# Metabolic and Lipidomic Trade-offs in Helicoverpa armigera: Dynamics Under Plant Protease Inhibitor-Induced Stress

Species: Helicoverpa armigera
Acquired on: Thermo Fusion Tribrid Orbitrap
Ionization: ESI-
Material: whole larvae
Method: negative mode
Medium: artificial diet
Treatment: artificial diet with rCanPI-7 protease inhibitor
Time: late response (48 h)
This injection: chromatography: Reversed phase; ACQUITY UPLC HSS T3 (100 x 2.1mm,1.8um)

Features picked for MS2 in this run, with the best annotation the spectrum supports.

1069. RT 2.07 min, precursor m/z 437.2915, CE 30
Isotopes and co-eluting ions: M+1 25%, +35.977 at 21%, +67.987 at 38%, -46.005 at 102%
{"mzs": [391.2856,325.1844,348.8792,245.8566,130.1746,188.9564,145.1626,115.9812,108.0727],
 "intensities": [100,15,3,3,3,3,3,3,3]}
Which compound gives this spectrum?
Ion formula C25H41O6-; adduct and structure open. Estimated probability 0.99.
Assigned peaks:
  391.2856 = C24H39O4- (loss of CH2O2)

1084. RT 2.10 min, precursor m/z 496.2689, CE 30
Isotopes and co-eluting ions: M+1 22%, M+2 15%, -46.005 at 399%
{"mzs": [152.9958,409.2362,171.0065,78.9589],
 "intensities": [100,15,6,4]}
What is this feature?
Ion formula C22H43NO9P-; adduct and structure open. Estimated probability 1.00.
Assigned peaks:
  78.9589 = O3P-
  152.9958 = C3H6O5P-
  171.0065 = C3H8O6P-
  409.2362 = C19H38O7P- (loss of C3H5NO2)

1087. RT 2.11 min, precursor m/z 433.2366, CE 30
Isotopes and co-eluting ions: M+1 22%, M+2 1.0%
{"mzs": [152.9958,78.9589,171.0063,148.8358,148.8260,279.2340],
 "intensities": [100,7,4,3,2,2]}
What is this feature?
Ion formula C21H38O7P-; adduct and structure open. Possibly formed in the source. Estimated probability 0.97.
Assigned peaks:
  78.9589 = O3P-
  152.9958 = C3H6O5P-

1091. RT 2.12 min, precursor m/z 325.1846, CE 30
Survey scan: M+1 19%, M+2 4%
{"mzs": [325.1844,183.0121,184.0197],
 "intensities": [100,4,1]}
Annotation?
Ion C18H29O3S-, likely [M-H]- of C18H30O3S; structure open. Estimated probability 0.99.
Assigned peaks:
  183.0121 = C8H7O3S- (loss of C10H22)
  184.0197 = C8H8O3S-•
  325.1844 = C18H29O3S- (precursor)
Ranked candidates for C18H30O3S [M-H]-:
  4-dodecan-3-ylbenzenesulfonic acid, CCCCCCCCCC(CC)c1ccc(S(=O)(=O)O)cc1 17%
  4-dodecan-6-ylbenzenesulfonic acid, CCCCCCC(CCCCC)c1ccc(S(=O)(=O)O)cc1 12%
  4-dodecan-2-ylbenzenesulfonic acid, CCCCCCCCCCC(C)c1ccc(S(=O)(=O)O)cc1 6%
  Dodecylbenzenesulfonic acid, CCCCCCCCCCCCc1ccc(S(=O)(=O)O)cc1 5%
  not listed 60%

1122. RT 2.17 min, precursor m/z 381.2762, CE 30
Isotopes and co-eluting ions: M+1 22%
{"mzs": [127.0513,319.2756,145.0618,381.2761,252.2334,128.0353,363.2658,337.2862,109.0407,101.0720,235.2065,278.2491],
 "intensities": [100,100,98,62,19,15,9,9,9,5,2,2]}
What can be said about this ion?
Ion formula C21H37N2O4-; adduct and structure open. Estimated probability 1.00.
Assigned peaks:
  101.0720 = C4H9N2O-
  109.0407 = C5H5N2O-
  127.0513 = C5H7N2O2-
  128.0353 = C5H6NO3-
  145.0618 = C5H9N2O3-
  252.2334 = C16H30NO- (loss of C5H7NO3)
  319.2756 = C20H35N2O- (loss of CH2O3)
  337.2862 = C20H37N2O2- (loss of CO2)
  363.2658 = C21H35N2O3- (loss of H2O)
  381.2761 = C21H37N2O4- (precursor)

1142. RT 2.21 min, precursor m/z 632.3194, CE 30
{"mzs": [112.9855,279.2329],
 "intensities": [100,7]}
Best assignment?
Ion formula C28H52NNaO11P-; adduct and structure open. This ion alone may not settle the call. Estimated probability 0.98.
Assigned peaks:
  112.9855 = C2H2NaO4-
  279.2329 = C18H31O2-

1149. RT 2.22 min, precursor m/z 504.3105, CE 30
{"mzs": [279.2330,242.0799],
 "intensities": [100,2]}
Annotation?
Ion C25H47NO7P-, likely [M-H]- of C25H48NO7P; structure open. Likely class: Glycerophospholipids. Estimated probability 0.98.
Assigned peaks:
  279.2330 = C18H31O2-
Ranked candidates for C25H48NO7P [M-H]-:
  CCCCCC=CCC=CCCCCCCCC(=O)OCC(O)COP(=O)(O)OCCN(C)C (in silico) 13%
  CCCCCC=CCC=CCCCCCCCC(=O)OC(CO)COP(=O)(O)OCCN(C)C 13%
  not listed 74%

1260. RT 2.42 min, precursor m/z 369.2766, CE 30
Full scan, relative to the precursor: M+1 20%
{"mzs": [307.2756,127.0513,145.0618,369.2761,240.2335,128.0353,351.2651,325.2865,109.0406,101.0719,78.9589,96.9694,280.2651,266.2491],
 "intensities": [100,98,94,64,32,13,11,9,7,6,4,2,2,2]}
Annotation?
Ion C20H37N2O4-, likely [M-H]- of C20H38N2O4; structure open. Estimated probability 0.99.
Assigned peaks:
  101.0719 = C4H9N2O-
  109.0406 = C5H5N2O-
  127.0513 = C5H7N2O2-
  128.0353 = C5H6NO3-
  145.0618 = C5H9N2O3-
  240.2335 = C15H30NO- (loss of C5H7NO3)
  307.2756 = C19H35N2O- (loss of CH2O3)
  325.2865 = C19H37N2O2- (loss of CO2)
  351.2651 = C20H35N2O3- (loss of H2O)
  369.2761 = C20H37N2O4- (precursor)
Ranked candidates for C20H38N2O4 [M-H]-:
  5-amino-5-oxo-2-(pentadecanoylamino)pentanoic acid, CCCCCCCCCCCCCCC(=O)NC(CCC(N)=O)C(=O)O (in silico) 17%
  not listed 83%
